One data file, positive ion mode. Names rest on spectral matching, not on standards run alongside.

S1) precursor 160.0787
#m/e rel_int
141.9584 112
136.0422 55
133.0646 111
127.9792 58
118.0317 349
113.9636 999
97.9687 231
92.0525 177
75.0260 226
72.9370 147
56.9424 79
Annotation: No confident match or formula. It comes off at 6.3 min.

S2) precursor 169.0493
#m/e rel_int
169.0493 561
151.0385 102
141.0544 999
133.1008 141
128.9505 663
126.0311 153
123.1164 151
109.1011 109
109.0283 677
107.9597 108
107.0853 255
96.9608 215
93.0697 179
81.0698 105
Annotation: Ion C8H9O4+, likely [M+H]+ of C8H8O4; structure open. It comes off at 6.4 min.
Peak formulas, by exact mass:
  81.0698 C6H9+
  109.0283 C6H5O2+
  141.0544 C7H9O3+
  151.0385 C8H7O3+
  169.0493 precursor
Ranked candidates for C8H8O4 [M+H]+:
  2,6-Dimethoxyquinone, COC1=CC(=O)C=C(OC)C1=O: 0.16
  2,5-Dimethoxy-1,4-benzoquinone, COC1=CC(=O)C(OC)=CC1=O: 0.10
  4,5-dimethoxycyclohexa-3,5-diene-1,2-dione, COC1=CC(=O)C(=O)C=C1OC: 0.04
  3,5-dimethoxycyclohexa-3,5-diene-1,2-dione, COC1=CC(=O)C(=O)C(OC)=C1: 0.04
  other: 0.66

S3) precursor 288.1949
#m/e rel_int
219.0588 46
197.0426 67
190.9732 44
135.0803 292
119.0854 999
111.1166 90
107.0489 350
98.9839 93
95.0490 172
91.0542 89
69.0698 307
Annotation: Ion C18H26NO2+, likely [M+NH4]+ of C18H22O2; structure open. It comes off at 6.4 min.
Peak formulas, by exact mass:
  69.0698 C5H9+
  91.0542 C7H7+
  95.0490 C6H7O+
  107.0489 C7H7O+
  111.1166 C8H15+
  119.0854 C9H11+
  135.0803 C9H11O+
Ranked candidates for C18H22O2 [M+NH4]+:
  Dicumyl peroxide, CC(C)(OOC(C)(C)c1ccccc1)c1ccccc1: 0.10
  other: 0.90

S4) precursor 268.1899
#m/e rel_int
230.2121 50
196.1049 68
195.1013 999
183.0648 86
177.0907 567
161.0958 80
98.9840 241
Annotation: Ion formula C15H26NO3+; adduct and structure open. It comes off at 6.4 min.
Peak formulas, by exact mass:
  195.1013 C11H15O3+

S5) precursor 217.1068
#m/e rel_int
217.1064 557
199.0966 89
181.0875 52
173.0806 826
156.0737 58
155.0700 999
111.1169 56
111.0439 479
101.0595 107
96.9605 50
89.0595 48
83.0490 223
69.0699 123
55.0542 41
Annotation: Ion formula C10H17O5+; adduct and structure open. It comes off at 6.4 min.
Peak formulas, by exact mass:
  55.0542 C4H7+
  69.0699 C5H9+
  83.0490 C5H7O+
  89.0595 C4H9O2+
  101.0595 C5H9O2+
  111.0439 C6H7O2+
  111.1169 C8H15+
  155.0700 C8H11O3+
  173.0806 C8H13O4+
  199.0966 C10H15O4+
  217.1064 precursor

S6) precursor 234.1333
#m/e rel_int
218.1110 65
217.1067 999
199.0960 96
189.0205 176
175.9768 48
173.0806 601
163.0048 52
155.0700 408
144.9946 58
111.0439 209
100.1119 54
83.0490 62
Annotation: Ion formula C10H20NO5+; adduct and structure open. It comes off at 6.4 min.
Peak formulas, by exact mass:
  83.0490 C5H7O+
  111.0439 C6H7O2+
  155.0700 C8H11O3+
  173.0806 C8H13O4+
  199.0960 C10H15O4+
  217.1067 C10H17O5+

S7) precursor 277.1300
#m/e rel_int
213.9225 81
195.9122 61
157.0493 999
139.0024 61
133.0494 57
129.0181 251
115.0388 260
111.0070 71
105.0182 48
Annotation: [M+H]+ of Triethyl citrate (C12H20O7); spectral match. C(=O)(CC(O)(CC(=O)OCC)C(=O)OCC)OCC. It comes off at 6.5 min.
Peak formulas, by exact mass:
  105.0182 C3H5O4+
  111.0070 C5H3O3+
  115.0388 C5H7O3+
  129.0181 C5H5O4+
  133.0494 C5H9O4+
  157.0493 C7H9O4+

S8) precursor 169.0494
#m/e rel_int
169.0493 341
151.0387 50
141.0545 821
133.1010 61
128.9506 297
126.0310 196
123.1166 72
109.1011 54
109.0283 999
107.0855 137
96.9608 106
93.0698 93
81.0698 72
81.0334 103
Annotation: Ion C8H9O4+, likely [M+H]+ of C8H8O4; structure open. It comes off at 6.5 min.
Peak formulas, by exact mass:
  81.0334 C5H5O+
  81.0698 C6H9+
  109.0283 C6H5O2+
  141.0545 C7H9O3+
  151.0387 C8H7O3+
  169.0493 precursor
Ranked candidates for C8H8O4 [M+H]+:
  2,6-Dimethoxyquinone, COC1=CC(=O)C=C(OC)C1=O: 0.16
  2,5-Dimethoxy-1,4-benzoquinone, COC1=CC(=O)C(OC)=CC1=O: 0.10
  4,5-dimethoxycyclohexa-3,5-diene-1,2-dione, COC1=CC(=O)C(=O)C=C1OC: 0.04
  3,5-dimethoxycyclohexa-3,5-diene-1,2-dione, COC1=CC(=O)C(=O)C(OC)=C1: 0.04
  other: 0.66

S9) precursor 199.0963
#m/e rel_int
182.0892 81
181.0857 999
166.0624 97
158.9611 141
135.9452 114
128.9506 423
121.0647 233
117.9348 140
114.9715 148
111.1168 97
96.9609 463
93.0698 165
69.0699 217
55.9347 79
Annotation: Ion C10H15O4+, likely [M+H]+ of C10H14O4; structure open. It comes off at 6.6 min.
Peak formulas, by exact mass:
  69.0699 C5H9+
  93.0698 C7H9+
  111.1168 C8H15+
  121.0647 C8H9O+
  181.0857 C10H13O3+

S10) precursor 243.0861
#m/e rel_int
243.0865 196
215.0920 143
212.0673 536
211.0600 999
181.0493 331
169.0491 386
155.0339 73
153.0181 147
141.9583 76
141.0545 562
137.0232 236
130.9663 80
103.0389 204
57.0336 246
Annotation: Ion formula C11H15O6+; adduct and structure open. It comes off at 6.6 min.
Peak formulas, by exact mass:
  57.0336 C3H5O+
  103.0389 C4H7O3+
  137.0232 C7H5O3+
  141.0545 C7H9O3+
  153.0181 C7H5O4+
  155.0339 C7H7O4+
  169.0491 C8H9O4+
  181.0493 C9H9O4+
  211.0600 C10H11O5+
  215.0920 C10H15O5+
  243.0865 precursor

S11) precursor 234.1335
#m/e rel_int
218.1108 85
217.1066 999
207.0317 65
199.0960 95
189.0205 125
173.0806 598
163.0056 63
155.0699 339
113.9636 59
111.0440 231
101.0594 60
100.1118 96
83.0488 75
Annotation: Ion formula C10H20NO5+; adduct and structure open. It comes off at 6.6 min.
Peak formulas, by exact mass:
  83.0488 C5H7O+
  101.0594 C5H9O2+
  111.0440 C6H7O2+
  155.0699 C8H11O3+
  173.0806 C8H13O4+
  199.0960 C10H15O4+
  217.1066 C10H17O5+

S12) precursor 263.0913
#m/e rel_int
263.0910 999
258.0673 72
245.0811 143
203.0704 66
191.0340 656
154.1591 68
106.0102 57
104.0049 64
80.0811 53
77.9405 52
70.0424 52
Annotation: Ion C14H15O5+, likely [M+H]+ of C14H14O5; structure open. It comes off at 6.6 min.
Peak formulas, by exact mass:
  191.0340 C10H7O4+
  203.0704 C12H11O3+
  245.0811 C14H13O4+
  263.0910 precursor
Ranked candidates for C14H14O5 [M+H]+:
  Khellactone, CC1(C)Oc2ccc3ccc(=O)oc3c2C(O)C1O: 0.26
  Rutaretin, CC(C)(O)C1Cc2cc3ccc(=O)oc3c(O)c2O1: 0.11
  CC1(C)Oc2ccc3c(=O)ccoc3c2C(O)C1O: 0.09
  Smyrindiol, CC(C)(O)C1Oc2cc3oc(=O)ccc3cc2C1O: 0.05
  CC1(C)Oc2cc3oc(=O)ccc3cc2C(O)C1O: 0.03
  other: 0.46

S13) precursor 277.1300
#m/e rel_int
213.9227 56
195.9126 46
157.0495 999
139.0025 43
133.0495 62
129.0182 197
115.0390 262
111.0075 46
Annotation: Triethyl citrate, C12H20O7, [M+H]+, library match (level 2). SMILES C(C)OC(=O)CC(O)(CC(=O)OCC)C(=O)OCC. It comes off at 6.7 min.
Peak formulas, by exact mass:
  111.0075 C5H3O3+
  115.0390 C5H7O3+
  129.0182 C5H5O4+
  133.0495 C5H9O4+
  157.0495 C7H9O4+

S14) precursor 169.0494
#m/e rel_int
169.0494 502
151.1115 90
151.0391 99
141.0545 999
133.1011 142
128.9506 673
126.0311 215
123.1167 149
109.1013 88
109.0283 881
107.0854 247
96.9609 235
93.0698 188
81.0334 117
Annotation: Ion C8H9O4+, likely [M+H]+ of C8H8O4; structure open. It comes off at 6.7 min.
Peak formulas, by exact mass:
  81.0334 C5H5O+
  109.0283 C6H5O2+
  141.0545 C7H9O3+
  151.0391 C8H7O3+
  169.0494 precursor
Ranked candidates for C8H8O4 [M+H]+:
  2,6-Dimethoxyquinone, COC1=CC(=O)C=C(OC)C1=O: 0.16
  2,5-Dimethoxy-1,4-benzoquinone, COC1=CC(=O)C(OC)=CC1=O: 0.10
  4,5-dimethoxycyclohexa-3,5-diene-1,2-dione, COC1=CC(=O)C(=O)C=C1OC: 0.04
  3,5-dimethoxycyclohexa-3,5-diene-1,2-dione, COC1=CC(=O)C(=O)C(OC)=C1: 0.04
  other: 0.66

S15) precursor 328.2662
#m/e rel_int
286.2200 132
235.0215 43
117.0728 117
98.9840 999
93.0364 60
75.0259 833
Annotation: No confident match or formula. It comes off at 6.7 min.

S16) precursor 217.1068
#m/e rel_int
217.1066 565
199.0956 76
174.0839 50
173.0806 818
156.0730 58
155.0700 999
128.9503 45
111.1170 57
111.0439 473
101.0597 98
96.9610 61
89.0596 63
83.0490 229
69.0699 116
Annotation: Ion formula C10H17O5+; adduct and structure open. It comes off at 6.8 min.
Peak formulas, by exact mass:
  69.0699 C5H9+
  83.0490 C5H7O+
  89.0596 C4H9O2+
  101.0597 C5H9O2+
  111.0439 C6H7O2+
  111.1170 C8H15+
  155.0700 C8H11O3+
  173.0806 C8H13O4+
  199.0956 C10H15O4+
  217.1066 precursor

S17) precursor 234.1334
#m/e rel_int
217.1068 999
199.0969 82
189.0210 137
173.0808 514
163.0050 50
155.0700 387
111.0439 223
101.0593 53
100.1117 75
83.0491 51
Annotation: Ion formula C10H20NO5+; adduct and structure open. It comes off at 6.8 min.
Peak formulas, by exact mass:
  83.0491 C5H7O+
  101.0593 C5H9O2+
  111.0439 C6H7O2+
  155.0700 C8H11O3+
  173.0808 C8H13O4+
  199.0969 C10H15O4+
  217.1068 C10H17O5+

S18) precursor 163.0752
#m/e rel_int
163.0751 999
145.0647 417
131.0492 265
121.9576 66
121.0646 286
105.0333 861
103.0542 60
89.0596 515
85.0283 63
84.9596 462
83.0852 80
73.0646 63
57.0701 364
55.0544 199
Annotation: Ion C10H11O2+, likely [M+H]+ of C10H10O2; structure open. It comes off at 6.8 min.
Peak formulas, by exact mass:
  55.0544 C4H7+
  85.0283 C4H5O2+
  103.0542 C8H7+
  105.0333 C7H5O+
  121.0646 C8H9O+
  131.0492 C9H7O+
  145.0647 C10H9O+
  163.0751 precursor
Ranked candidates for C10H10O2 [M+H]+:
  Benzoylacetone, CC(=O)CC(=O)c1ccccc1: 0.35
  3-methoxy-2,3-dihydroinden-1-one, COC1CC(=O)c2ccccc21: 0.04
  other: 0.61

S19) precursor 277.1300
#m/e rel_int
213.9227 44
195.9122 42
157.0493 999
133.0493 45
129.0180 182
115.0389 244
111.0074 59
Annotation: [M+H]+ of Triethyl citrate (C12H20O7); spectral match. CCOC(=O)CC(O)(CC(=O)OCC)C(=O)OCC. It comes off at 6.9 min.
Peak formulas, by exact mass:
  111.0074 C5H3O3+
  115.0389 C5H7O3+
  129.0180 C5H5O4+
  133.0493 C5H9O4+
  157.0493 C7H9O4+

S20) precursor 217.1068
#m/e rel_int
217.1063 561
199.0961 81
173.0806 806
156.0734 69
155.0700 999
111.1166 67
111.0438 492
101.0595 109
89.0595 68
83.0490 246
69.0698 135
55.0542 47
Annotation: Ion formula C10H17O5+; adduct and structure open. It comes off at 6.9 min.
Peak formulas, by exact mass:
  55.0542 C4H7+
  69.0698 C5H9+
  83.0490 C5H7O+
  89.0595 C4H9O2+
  101.0595 C5H9O2+
  111.0438 C6H7O2+
  111.1166 C8H15+
  155.0700 C8H11O3+
  173.0806 C8H13O4+
  199.0961 C10H15O4+
  217.1063 precursor

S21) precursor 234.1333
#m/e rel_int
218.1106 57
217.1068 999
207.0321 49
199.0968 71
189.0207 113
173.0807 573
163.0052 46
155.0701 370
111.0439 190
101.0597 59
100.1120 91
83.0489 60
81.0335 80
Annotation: Ion formula C10H20NO5+; adduct and structure open. It comes off at 7.0 min.
Peak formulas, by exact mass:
  81.0335 C5H5O+
  83.0489 C5H7O+
  101.0597 C5H9O2+
  111.0439 C6H7O2+
  155.0701 C8H11O3+
  173.0807 C8H13O4+
  199.0968 C10H15O4+
  217.1068 C10H17O5+

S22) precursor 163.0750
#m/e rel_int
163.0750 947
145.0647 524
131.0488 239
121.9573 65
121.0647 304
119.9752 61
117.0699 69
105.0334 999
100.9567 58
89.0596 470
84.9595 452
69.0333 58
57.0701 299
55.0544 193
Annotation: Ion formula C10H11O2+; adduct and structure open. It comes off at 7.0 min.
Peak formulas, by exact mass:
  55.0544 C4H7+
  69.0333 C4H5O+
  105.0334 C7H5O+
  117.0699 C9H9+
  121.0647 C8H9O+
  131.0488 C9H7O+
  145.0647 C10H9O+
  163.0750 precursor

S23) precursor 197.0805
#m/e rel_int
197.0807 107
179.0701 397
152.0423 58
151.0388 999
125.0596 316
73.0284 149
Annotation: Ion formula C10H13O4+; adduct and structure open. Likely class: Organooxygen compounds. It comes off at 7.0 min.
Peak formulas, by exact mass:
  73.0284 C3H5O2+
  125.0596 C7H9O2+
  151.0388 C8H7O3+
  179.0701 C10H11O3+
  197.0807 precursor

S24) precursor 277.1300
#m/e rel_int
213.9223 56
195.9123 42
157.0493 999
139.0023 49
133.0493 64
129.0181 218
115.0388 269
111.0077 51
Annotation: Level 2: Triethyl citrate | C12H20O7 | [M+H]+ | CCOC(=O)CC(O)(CC(=O)OCC)C(=O)OCC. It comes off at 7.1 min.
Peak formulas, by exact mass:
  111.0077 C5H3O3+
  115.0388 C5H7O3+
  129.0181 C5H5O4+
  133.0493 C5H9O4+
  157.0493 C7H9O4+

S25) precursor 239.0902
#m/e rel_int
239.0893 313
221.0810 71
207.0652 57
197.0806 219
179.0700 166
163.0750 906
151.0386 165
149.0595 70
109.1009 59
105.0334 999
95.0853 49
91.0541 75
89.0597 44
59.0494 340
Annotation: Best formula C12H14O5 as [M+H]+; not identified further. It comes off at 7.1 min.
Peak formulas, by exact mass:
  59.0494 C3H7O+
  89.0597 C4H9O2+
  91.0541 C7H7+
  95.0853 C7H11+
  105.0334 C7H5O+
  109.1009 C8H13+
  149.0595 C9H9O2+
  151.0386 C8H7O3+
  163.0750 C10H11O2+
  179.0700 C10H11O3+
  197.0806 C10H13O4+
  207.0652 C11H11O4+
  221.0810 C12H13O4+
  239.0893 precursor

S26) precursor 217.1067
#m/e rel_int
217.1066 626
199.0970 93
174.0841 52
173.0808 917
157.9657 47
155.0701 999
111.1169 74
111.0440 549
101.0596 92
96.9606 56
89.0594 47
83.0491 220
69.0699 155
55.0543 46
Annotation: Ion formula C10H17O5+; adduct and structure open. It comes off at 7.1 min.
Peak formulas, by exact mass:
  55.0543 C4H7+
  69.0699 C5H9+
  83.0491 C5H7O+
  89.0594 C4H9O2+
  101.0596 C5H9O2+
  111.0440 C6H7O2+
  111.1169 C8H15+
  155.0701 C8H11O3+
  173.0808 C8H13O4+
  199.0970 C10H15O4+
  217.1066 precursor

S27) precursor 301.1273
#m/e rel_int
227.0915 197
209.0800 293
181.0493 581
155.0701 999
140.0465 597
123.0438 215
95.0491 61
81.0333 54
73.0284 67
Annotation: Ion C14H21O7+, likely [M+H]+ of C14H20O7; structure open. Likely class: Organooxygen compounds. It comes off at 7.1 min.
Peak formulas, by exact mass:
  73.0284 C3H5O2+
  81.0333 C5H5O+
  95.0491 C6H7O+
  123.0438 C7H7O2+
  155.0701 C8H11O3+
  181.0493 C9H9O4+
  209.0800 C11H13O4+
  227.0915 C11H15O5+
Ranked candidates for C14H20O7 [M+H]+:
  COc1cc(C(=O)CCO)cc(OC)c1OC(CO)CO (in silico): 0.08
  COc1cc(C(=O)CCOCC(O)CO)cc(OC)c1O (in silico): 0.06
  other: 0.86

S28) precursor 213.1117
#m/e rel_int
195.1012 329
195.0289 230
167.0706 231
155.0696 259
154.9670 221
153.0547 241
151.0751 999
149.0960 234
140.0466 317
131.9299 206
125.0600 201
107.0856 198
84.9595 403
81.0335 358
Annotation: Ion C11H17O4+, likely [M+H]+ of C11H16O4; structure open. It comes off at 7.1 min.
Peak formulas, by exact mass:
  81.0335 C5H5O+
  107.0856 C8H11+
  125.0600 C7H9O2+
  149.0960 C10H13O+
  151.0751 C9H11O2+
  153.0547 C8H9O3+
  155.0696 C8H11O3+
  167.0706 C9H11O3+
  195.1012 C11H15O3+

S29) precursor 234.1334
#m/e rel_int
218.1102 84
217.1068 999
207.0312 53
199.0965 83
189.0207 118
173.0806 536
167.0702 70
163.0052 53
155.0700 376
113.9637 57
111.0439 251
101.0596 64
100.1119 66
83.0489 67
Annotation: Ion formula C10H20NO5+; adduct and structure open. It comes off at 7.1 min.
Peak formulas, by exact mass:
  83.0489 C5H7O+
  101.0596 C5H9O2+
  111.0439 C6H7O2+
  155.0700 C8H11O3+
  167.0702 C9H11O3+
  173.0806 C8H13O4+
  199.0965 C10H15O4+
  217.1068 C10H17O5+

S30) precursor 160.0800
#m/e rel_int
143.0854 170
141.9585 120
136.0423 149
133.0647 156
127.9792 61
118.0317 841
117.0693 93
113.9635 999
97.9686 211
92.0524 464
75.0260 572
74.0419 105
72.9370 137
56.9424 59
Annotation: Unassigned. It comes off at 7.2 min.

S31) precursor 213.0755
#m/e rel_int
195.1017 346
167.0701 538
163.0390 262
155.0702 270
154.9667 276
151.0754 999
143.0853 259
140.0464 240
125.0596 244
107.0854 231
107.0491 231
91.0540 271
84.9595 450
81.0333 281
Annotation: Ion C10H13O5+, likely [M+H]+ of C10H12O5; structure open. It comes off at 7.3 min.
Peak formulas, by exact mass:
  81.0333 C5H5O+
  91.0540 C7H7+
  107.0491 C7H7O+
  107.0854 C8H11+
  125.0596 C7H9O2+
  151.0754 C9H11O2+
  155.0702 C8H11O3+
  163.0390 C9H7O3+
  167.0701 C9H11O3+

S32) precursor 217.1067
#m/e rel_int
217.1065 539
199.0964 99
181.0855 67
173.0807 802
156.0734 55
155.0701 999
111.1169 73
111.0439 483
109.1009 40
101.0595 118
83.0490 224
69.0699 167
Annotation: Ion formula C10H17O5+; adduct and structure open. It comes off at 7.3 min.
Peak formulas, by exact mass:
  69.0699 C5H9+
  83.0490 C5H7O+
  101.0595 C5H9O2+
  109.1009 C8H13+
  111.0439 C6H7O2+
  111.1169 C8H15+
  155.0701 C8H11O3+
  173.0807 C8H13O4+
  181.0855 C10H13O3+
  199.0964 C10H15O4+
  217.1065 precursor

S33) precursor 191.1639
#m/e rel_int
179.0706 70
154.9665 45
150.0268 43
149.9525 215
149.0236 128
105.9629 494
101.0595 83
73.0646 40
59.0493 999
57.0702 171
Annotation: Ion C10H23O3+, likely [M+H]+ of C10H22O3; structure open. Likely class: Organooxygen compounds. It comes off at 7.3 min.
Peak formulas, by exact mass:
  57.0702 C4H9+
  59.0493 C3H7O+
  73.0646 C4H9O+
  101.0595 C5H9O2+
Ranked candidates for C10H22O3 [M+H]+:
  1-(1-butoxypropan-2-yloxy)propan-2-ol, CCCCOCC(C)OCC(C)O: 0.20
  2-(2-butoxypropoxy)propan-1-ol, CCCCOC(C)COC(C)CO: 0.04
  other: 0.76

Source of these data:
The study covers: Bacteria, Fungi
Mass spectrometer: Q Exactive Plus
Run details: material: wood shavings extract; extract: 50% methanol soak; method: reverse phase LC-MS/MS, Q Exactive Plus
Title: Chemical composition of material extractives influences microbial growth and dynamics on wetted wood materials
Tags: metabolomics, built environment, wood
